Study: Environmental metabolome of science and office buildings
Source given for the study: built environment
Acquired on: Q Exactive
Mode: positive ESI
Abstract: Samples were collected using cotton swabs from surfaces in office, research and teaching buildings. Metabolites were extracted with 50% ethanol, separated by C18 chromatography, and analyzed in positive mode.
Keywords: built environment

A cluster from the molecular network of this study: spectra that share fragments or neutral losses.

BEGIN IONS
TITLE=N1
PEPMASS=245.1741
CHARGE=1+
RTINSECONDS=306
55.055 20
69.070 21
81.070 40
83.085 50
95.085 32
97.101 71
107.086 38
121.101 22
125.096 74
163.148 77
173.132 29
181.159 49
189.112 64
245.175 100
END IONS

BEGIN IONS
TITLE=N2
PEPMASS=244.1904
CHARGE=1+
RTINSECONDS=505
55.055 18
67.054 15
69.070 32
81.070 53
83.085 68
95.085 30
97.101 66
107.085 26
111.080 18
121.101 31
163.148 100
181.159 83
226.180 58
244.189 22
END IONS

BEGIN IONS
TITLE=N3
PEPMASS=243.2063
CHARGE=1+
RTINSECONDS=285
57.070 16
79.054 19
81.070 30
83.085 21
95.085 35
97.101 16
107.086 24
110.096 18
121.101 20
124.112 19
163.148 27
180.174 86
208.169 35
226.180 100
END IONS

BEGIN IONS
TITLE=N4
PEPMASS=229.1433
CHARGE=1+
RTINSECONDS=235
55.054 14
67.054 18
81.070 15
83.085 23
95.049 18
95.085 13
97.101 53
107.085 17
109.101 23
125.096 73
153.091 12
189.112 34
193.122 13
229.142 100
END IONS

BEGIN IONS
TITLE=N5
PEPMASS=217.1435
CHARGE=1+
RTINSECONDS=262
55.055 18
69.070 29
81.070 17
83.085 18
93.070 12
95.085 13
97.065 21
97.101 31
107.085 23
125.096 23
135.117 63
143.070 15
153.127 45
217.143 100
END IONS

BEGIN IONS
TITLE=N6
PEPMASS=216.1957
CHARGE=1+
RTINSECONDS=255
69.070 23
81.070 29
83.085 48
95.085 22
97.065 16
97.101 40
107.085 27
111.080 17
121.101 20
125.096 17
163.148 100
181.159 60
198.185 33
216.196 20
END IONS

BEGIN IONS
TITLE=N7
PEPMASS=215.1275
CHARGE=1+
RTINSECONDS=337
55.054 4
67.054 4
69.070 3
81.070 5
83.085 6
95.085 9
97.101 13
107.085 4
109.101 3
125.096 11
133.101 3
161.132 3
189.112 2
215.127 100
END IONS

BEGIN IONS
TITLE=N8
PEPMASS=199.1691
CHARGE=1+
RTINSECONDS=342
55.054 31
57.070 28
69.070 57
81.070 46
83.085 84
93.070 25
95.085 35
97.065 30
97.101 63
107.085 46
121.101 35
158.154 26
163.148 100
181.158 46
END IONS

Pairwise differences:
N1 - N2: 0.984 (+O -HN)
N1 - N7: 30.047 (+C2H6)
N1 - N4: 16.031 (+CH4)
N1 - N5: 28.031 (+C2H4)
N2 - N6: 27.995 (+CO)
N2 - N8: 45.021 (+CH3NO)
N2 - N3: 0.984 (+O -HN)

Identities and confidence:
N1: Assigned ions: 163.148 C12H19+, 125.096 C8H13O+, 97.101 C7H13+, 83.085 C6H11+. Level 3: C13H24O4 | [M+H]+ | Brassylic acid or isomer | O=C(O)CCCCCCCCCCCC(=O)O Branching and double-bond position are not determined by this spectrum. (Fatty Acyls)
N2: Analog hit: Brassylic acid | O=C(O)CCCCCCCCCCCC(=O)O | [M+H]+ | delta -0.9840 | +HN -O. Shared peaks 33, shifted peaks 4. So [M+H]+ of C13H25NO3. Suggests O replaced by NH (such as acid to amide). The scaffold is a hypothesis.
N7: Fragments: 125.096 C8H13O+, 97.101 C7H13+, 95.085 C7H11+. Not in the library, but it fragments like Brassylic acid (O=C(O)CCCCCCCCCCCC(=O)O) offset by -30.0470 = -C2H6. 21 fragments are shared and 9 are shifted. So [M+H]+ of C11H18O4. Treat the relationship as a lead only.
N4: Likely formula C12H20O4 ([M+H]+, ion C12H21O4+).
N5: Composition C11H21O4+; not identified further.
N6: Composition C12H26NO2+; not identified further. Likely class: Fatty Acyls.
N8: Composition C12H23O2+; not identified further. Possibly formed in the source.
N3: Likely formula C13H23NO2 ([M+NH4]+, ion C13H27N2O2+).
